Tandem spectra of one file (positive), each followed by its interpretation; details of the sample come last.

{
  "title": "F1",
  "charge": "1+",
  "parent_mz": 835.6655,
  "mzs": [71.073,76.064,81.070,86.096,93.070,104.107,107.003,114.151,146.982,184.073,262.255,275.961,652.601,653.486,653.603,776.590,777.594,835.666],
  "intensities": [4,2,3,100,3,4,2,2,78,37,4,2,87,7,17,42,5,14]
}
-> Lipid SM 42:2;O2 (C47H93N2O6P, [M+Na]+); chains and positions are not fixed. It comes off at 9.4 min.

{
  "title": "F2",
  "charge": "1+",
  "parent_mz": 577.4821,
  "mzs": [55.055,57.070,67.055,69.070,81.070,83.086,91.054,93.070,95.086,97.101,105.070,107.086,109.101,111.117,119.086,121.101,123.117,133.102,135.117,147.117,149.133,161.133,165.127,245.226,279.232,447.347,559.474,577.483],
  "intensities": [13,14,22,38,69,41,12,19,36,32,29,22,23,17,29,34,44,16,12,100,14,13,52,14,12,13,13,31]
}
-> Best ion formula, uncertain: C36H65O5+. Another ion of the same compound would help confirm this. It comes off at 9.4 min.

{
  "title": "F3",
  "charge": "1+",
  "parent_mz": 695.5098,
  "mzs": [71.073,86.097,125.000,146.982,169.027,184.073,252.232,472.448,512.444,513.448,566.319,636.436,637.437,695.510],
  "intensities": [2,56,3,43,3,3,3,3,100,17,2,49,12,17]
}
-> C37H73N2NaO6P+; most likely C37H73N2O6P as [M+Na]+. No structure assigned. Likely class: Sphingolipids. It comes off at 9.4 min.

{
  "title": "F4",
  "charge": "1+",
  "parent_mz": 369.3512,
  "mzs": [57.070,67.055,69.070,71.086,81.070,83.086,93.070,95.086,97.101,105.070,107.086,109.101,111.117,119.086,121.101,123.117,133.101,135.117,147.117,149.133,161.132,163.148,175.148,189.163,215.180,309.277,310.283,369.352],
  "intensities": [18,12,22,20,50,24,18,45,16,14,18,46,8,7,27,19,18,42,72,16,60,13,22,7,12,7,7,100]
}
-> Composition C27H45+; not identified further. It comes off at 9.5 min.

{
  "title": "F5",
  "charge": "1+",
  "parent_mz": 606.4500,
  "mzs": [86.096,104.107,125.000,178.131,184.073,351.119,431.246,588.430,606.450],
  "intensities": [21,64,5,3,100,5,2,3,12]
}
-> Lipid: LPC 24:1 (C32H64NO7P, [M+H]+). Double-bond position and branching are not determined. It comes off at 9.5 min.

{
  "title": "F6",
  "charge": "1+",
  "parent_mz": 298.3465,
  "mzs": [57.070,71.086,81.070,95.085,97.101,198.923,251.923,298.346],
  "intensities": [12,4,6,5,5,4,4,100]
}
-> Composition C20H44N+; not identified further. It comes off at 9.6 min.

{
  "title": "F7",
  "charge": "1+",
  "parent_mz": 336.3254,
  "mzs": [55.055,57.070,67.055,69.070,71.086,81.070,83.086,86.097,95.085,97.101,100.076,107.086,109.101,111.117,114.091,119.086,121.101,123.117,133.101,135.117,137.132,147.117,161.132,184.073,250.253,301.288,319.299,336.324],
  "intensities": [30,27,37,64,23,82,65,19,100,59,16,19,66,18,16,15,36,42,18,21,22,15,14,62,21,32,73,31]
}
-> C22H42NO+ fits the precursor and fragments; [M+H]+ of C22H41NO. Structure not assigned. It comes off at 9.6 min.

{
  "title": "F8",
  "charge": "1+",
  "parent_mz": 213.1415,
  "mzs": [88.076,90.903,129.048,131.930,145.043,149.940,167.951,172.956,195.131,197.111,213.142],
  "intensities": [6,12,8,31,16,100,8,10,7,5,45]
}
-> Not annotated. It comes off at 9.7 min.

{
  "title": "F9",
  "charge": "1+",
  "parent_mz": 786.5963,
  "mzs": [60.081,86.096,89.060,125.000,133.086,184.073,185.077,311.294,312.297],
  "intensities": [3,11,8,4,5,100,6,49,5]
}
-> Fragments are those of a phosphatidylcholine. Mass fits PC 36:2, C44H84NO8P, as [M+H]+. Sum composition; the individual chains are not resolved. It comes off at 9.7 min.

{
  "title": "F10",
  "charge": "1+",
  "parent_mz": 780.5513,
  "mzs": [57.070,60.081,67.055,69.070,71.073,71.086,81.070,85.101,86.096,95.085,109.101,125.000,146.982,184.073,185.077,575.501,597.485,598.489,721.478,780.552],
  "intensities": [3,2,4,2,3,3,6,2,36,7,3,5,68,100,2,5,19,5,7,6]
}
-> Composition C42H80NNaO8P+; not identified further. Likely class: Glycerophospholipids. It comes off at 9.8 min.

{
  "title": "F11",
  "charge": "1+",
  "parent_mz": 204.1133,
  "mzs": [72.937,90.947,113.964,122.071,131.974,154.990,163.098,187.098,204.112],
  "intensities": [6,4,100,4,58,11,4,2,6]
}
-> Unassigned. It comes off at 9.8 min.

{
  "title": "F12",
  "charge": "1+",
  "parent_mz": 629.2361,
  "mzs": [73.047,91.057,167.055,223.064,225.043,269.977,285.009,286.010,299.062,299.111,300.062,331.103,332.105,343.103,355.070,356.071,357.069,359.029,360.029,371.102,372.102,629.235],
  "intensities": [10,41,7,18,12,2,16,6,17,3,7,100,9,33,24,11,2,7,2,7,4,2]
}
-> No confident match or formula. It comes off at 9.8 min.

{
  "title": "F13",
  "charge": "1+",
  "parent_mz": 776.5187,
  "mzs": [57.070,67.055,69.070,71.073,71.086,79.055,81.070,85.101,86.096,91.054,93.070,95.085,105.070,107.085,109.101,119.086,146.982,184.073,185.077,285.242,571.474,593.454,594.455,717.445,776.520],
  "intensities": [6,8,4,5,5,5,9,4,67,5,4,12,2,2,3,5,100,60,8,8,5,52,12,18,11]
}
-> C42H76NNaO8P+; most likely C42H76NO8P as [M+Na]+. No structure assigned. It comes off at 9.8 min.

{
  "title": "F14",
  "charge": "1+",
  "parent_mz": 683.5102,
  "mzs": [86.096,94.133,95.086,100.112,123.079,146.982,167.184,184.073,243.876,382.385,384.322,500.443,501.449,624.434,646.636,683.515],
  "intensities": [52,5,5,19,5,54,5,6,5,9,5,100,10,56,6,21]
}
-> C36H73N2NaO6P+; most likely C36H73N2O6P as [M+Na]+. No structure assigned. It comes off at 9.9 min.

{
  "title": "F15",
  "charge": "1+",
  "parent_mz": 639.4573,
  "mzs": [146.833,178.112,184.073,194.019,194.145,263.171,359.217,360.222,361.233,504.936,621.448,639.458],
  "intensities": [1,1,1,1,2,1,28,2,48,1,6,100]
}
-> No annotation. It comes off at 9.9 min.

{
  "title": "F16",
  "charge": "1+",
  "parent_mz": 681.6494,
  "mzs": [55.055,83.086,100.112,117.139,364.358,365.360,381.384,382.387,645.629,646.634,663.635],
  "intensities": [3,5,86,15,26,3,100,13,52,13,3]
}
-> Composition C42H85N2O4+; not identified further. It comes off at 9.9 min.

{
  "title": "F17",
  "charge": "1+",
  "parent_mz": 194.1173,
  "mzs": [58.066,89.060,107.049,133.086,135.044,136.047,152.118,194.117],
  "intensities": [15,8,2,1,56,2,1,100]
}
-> Composition C11H16NO2+; not identified further. It comes off at 9.9 min.
Candidates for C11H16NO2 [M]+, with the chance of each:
(4-carboxyphenyl)methyl-trimethylazanium, C[N+](C)(C)Cc1ccc(C(=O)O)cc1 (0.34)
none of these (0.66)

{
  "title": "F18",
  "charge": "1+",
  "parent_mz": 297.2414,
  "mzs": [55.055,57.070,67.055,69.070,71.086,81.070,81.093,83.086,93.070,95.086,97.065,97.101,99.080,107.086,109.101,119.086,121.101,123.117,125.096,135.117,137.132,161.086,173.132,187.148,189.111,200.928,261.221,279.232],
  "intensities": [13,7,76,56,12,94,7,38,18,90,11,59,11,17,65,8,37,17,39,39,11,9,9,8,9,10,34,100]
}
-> Composition C18H33O3+; not identified further. It comes off at 9.9 min.

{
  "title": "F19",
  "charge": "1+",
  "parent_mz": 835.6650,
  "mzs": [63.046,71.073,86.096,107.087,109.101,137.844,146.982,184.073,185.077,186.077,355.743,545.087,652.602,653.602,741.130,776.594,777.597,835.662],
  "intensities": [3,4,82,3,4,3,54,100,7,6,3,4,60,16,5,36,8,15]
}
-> Composition C47H93N2NaO6P+; not identified further. Likely class: Sphingolipids. It comes off at 9.9 min.

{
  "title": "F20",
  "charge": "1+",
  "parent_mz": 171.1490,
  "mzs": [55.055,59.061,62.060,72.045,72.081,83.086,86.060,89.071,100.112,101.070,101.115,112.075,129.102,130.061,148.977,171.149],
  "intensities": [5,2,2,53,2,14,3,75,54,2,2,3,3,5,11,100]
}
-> C9H19N2O+; most likely C9H18N2O as [M+H]+. No structure assigned. It comes off at 10.0 min.

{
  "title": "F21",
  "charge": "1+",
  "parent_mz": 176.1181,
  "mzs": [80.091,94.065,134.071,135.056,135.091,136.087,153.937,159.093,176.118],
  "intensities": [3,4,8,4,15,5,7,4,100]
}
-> Composition C10H14N3+; not identified further. It comes off at 10.0 min.

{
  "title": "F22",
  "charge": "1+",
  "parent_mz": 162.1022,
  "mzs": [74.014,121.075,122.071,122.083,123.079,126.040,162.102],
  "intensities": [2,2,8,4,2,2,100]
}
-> Composition C9H12N3+; not identified further. It comes off at 10.0 min.

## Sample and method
Organism or sample type: Homo sapiens
Mass spectrometer: Q Exactive
Study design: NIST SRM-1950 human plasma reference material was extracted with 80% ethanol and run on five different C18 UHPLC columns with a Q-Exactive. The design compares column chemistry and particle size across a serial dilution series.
Dose: dilution factor 1
Extract: 80% ethanol
Method: Kinetex 1.7 um C18
Material: serum (NIST SRM 1950)
Dataset: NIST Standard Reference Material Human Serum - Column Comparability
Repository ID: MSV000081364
